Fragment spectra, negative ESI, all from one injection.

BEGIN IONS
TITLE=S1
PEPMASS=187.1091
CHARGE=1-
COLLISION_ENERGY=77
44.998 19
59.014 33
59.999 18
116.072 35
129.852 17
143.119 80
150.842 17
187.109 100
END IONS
Ion C8H15N2O3-, likely [M-H]- of C8H16N2O3; structure open. Likely class: Carboxylic acids and derivatives. (p = 0.98). Retention time: 7.1 min.
Peak assignments: 44.998 CHO2- | 59.014 C2H3O2- | 116.072 C5H10NO2- (loss of C3H5NO) | 143.119 C7H15N2O- (loss of CO2) | 187.109 C8H15N2O3- (precursor)
Possible structures for C8H16N2O3 [M-H]- (probability): 37% Ala-Val, CC(N)C(=O)NC(C(=O)O)C(C)C | 63% other

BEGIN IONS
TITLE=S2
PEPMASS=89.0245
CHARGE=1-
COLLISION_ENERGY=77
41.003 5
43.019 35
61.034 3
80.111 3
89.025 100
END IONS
The ion is C3H5O3-. (p = 1.00). Retention time: 7.2 min.
Peak assignments: 41.003 C2HO- (loss of CH4O2) | 43.019 C2H3O- (loss of CH2O2) | 89.025 C3H5O3- (precursor)

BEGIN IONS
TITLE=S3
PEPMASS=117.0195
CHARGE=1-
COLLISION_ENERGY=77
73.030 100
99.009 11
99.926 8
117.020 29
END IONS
Ion C4H5O4-, likely [M-H]- of C4H6O4; structure open. (p = 0.97). Retention time: 7.4 min.
Peak assignments: 73.030 C3H5O2- (loss of CO2) | 99.009 C4H3O3- (loss of H2O) | 117.020 C4H5O4- (precursor)
Possible structures for C4H6O4 [M-H]- (probability): 37% Succinic acid, O=C(O)CCC(=O)O | 63% other

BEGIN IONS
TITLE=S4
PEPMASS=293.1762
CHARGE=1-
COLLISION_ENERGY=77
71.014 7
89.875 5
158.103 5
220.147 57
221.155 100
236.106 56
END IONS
Formula only (level 4): ion C17H25O4-; adduct uncertain. Retention time: 7.1 min.
Peak assignments: 71.014 C3H3O2- | 220.147 C14H20O2-• | 221.155 C14H21O2- (loss of C3H4O2) | 236.106 C13H16O4-•

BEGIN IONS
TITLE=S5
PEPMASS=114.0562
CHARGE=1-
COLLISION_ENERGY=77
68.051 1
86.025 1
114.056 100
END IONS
The ion is C5H8NO2-. Likely class: Carboxylic acids and derivatives. (p = 1.00). Retention time: 7.2 min.
Peak assignments: 68.051 C4H6N- (loss of CH2O2) | 86.025 C3H4NO2- (loss of C2H4) | 114.056 C5H8NO2- (precursor)

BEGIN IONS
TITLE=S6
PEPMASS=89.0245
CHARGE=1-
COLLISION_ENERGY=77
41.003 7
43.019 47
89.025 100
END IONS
The ion is C3H5O3-. (p = 1.00). Retention time: 7.5 min.
Peak assignments: 41.003 C2HO- (loss of CH4O2) | 43.019 C2H3O- (loss of CH2O2) | 89.025 C3H5O3- (precursor)

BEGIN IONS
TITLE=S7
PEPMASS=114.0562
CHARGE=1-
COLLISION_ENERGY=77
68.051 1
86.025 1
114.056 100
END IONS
The ion is C5H8NO2-. Likely class: Carboxylic acids and derivatives. (p = 1.00). Retention time: 7.1 min.
Peak assignments: 68.051 C4H6N- (loss of CH2O2) | 86.025 C3H4NO2- (loss of C2H4) | 114.056 C5H8NO2- (precursor)

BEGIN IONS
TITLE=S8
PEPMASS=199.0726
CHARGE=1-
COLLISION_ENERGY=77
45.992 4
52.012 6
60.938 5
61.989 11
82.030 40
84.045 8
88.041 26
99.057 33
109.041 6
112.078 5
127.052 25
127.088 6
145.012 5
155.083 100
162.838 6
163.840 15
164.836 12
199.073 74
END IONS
The ion is C8H11N2O4-. Likely class: Carboxylic acids and derivatives. (p = 1.00). Retention time: 7.2 min.
Peak assignments: 82.030 C4H4NO- | 84.045 C4H6NO- | 88.041 C3H6NO2- | 99.057 C4H7N2O- | 109.041 C5H5N2O- (loss of C3H6O3) | 112.078 C6H10NO- (loss of C2HNO3) | 127.052 C5H7N2O2- (loss of C3H4O2) | 127.088 C6H11N2O- (loss of C2O3) | 155.083 C7H11N2O2- (loss of CO2) | 199.073 C8H11N2O4- (precursor)

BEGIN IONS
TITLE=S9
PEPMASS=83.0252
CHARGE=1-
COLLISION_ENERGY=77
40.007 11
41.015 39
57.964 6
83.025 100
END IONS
The ion is C3H3N2O-. (p = 1.00). Retention time: 7.1 min.
Possible structures for C3H4N2O [M-H]- (probability): 28% 1,3-Dihydroimidazol-2-one, O=c1[nH]cc[nH]1 | 6% Cyanoacetamide, N#CCC(N)=O | 5% 4H-1,3-oxazol-5-imine, N=C1CN=CO1 | 61% other

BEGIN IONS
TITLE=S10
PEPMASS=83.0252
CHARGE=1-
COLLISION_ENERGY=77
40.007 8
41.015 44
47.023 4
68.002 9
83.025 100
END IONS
Ion C3H3N2O-, likely [M-H]- of C3H4N2O; structure open. (p = 0.99). Retention time: 7.5 min.
Peak assignments: 68.002 C2N2O-• | 83.025 C3H3N2O- (precursor)
Possible structures for C3H4N2O [M-H]- (probability): 43% N-cyanoacetamide, CC(=O)NC#N | 57% other

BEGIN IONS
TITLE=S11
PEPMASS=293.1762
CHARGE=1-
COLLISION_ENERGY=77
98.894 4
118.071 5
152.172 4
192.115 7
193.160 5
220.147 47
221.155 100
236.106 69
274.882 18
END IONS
The ion is best explained as C17H25O4-. Retention time: 7.4 min.
Peak assignments: 193.160 C13H21O- | 220.147 C14H20O2-• | 221.155 C14H21O2- (loss of C3H4O2) | 236.106 C13H16O4-•

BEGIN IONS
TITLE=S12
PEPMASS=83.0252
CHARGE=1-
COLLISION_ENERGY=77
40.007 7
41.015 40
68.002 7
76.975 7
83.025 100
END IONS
Ion C3H3N2O-, likely [M-H]- of C3H4N2O; structure open. (p = 0.98). Retention time: 7.2 min.
Peak assignments: 68.002 C2N2O-• | 83.025 C3H3N2O- (precursor)
Possible structures for C3H4N2O [M-H]- (probability): 43% N-cyanoacetamide, CC(=O)NC#N | 57% other

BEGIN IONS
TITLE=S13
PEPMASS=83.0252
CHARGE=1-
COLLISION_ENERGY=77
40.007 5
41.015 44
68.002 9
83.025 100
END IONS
Ion C3H3N2O-, likely [M-H]- of C3H4N2O; structure open. (p = 0.99). Retention time: 7.6 min.
Peak assignments: 68.002 C2N2O-• | 83.025 C3H3N2O- (precursor)
Possible structures for C3H4N2O [M-H]- (probability): 43% N-cyanoacetamide, CC(=O)NC#N | 57% other

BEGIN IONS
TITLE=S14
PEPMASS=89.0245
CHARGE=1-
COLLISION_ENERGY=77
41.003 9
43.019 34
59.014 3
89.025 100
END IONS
The ion is C3H5O3-. (p = 1.00). Retention time: 7.0 min.
Peak assignments: 41.003 C2HO- (loss of CH4O2) | 43.019 C2H3O- (loss of CH2O2) | 59.014 C2H3O2- (loss of CH2O) | 89.025 C3H5O3- (precursor)

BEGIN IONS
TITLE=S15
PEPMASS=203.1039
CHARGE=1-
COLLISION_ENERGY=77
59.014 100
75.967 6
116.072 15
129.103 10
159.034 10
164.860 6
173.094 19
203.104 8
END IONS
The ion is C8H15N2O4-. (p = 0.97). Retention time: 7.2 min.
Peak assignments: 59.014 C2H3O2- | 116.072 C5H10NO2- (loss of C3H5NO2) | 129.103 C6H13N2O- (loss of C2H2O3) | 173.094 C7H13N2O3- (loss of CH2O) | 203.104 C8H15N2O4- (precursor)

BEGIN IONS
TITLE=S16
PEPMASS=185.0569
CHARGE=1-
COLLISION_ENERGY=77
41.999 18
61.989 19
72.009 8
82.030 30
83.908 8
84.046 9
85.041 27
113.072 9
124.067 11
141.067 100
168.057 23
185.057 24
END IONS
The ion is best explained as C7H9N2O4-. Retention time: 7.6 min.
Peak assignments: 41.999 CNO- | 72.009 C2H2NO2- | 82.030 C4H4NO- | 84.046 C4H6NO- | 85.041 C3H5N2O- | 113.072 C5H9N2O- (loss of C2O3) | 141.067 C6H9N2O2- (loss of CO2) | 185.057 C7H9N2O4- (precursor)

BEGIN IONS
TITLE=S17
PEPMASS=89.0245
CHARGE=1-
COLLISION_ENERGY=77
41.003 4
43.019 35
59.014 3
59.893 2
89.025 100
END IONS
The ion is C3H5O3-. (p = 1.00). Retention time: 7.5 min.
Peak assignments: 41.003 C2HO- (loss of CH4O2) | 43.019 C2H3O- (loss of CH2O2) | 59.014 C2H3O2- (loss of CH2O) | 89.025 C3H5O3- (precursor)

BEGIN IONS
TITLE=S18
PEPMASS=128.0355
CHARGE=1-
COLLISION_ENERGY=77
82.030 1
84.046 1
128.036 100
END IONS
The ion is C5H6NO3-. Likely class: Carboxylic acids and derivatives. (p = 1.00). Retention time: 7.5 min.
Peak assignments: 82.030 C4H4NO- (loss of CH2O2) | 84.046 C4H6NO- (loss of CO2) | 128.036 C5H6NO3- (precursor)

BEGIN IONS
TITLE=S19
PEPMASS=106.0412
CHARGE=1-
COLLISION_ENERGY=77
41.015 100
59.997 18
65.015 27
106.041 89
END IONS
Ion C5H4N3-, likely [M-H]- of C5H5N3; structure open. (p = 0.94). Retention time: 7.0 min.
Peak assignments: 65.015 C3HN2- (loss of C2H3N) | 106.041 C5H4N3- (precursor)

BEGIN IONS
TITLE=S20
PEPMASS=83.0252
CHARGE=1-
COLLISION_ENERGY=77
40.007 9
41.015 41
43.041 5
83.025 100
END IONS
The ion is C3H3N2O-. (p = 1.00). Retention time: 7.3 min.
Possible structures for C3H4N2O [M-H]- (probability): 28% 1,3-Dihydroimidazol-2-one, O=c1[nH]cc[nH]1 | 6% Cyanoacetamide, N#CCC(N)=O | 5% 4H-1,3-oxazol-5-imine, N=C1CN=CO1 | 61% other

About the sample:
Source: Escherichia coli
Instrument: Thermo Orbitrap Exploris 240
Time: 4 h
Strain: clinical isolate
Material: bacterial cell pellet
Dose: 4x MIC
Project: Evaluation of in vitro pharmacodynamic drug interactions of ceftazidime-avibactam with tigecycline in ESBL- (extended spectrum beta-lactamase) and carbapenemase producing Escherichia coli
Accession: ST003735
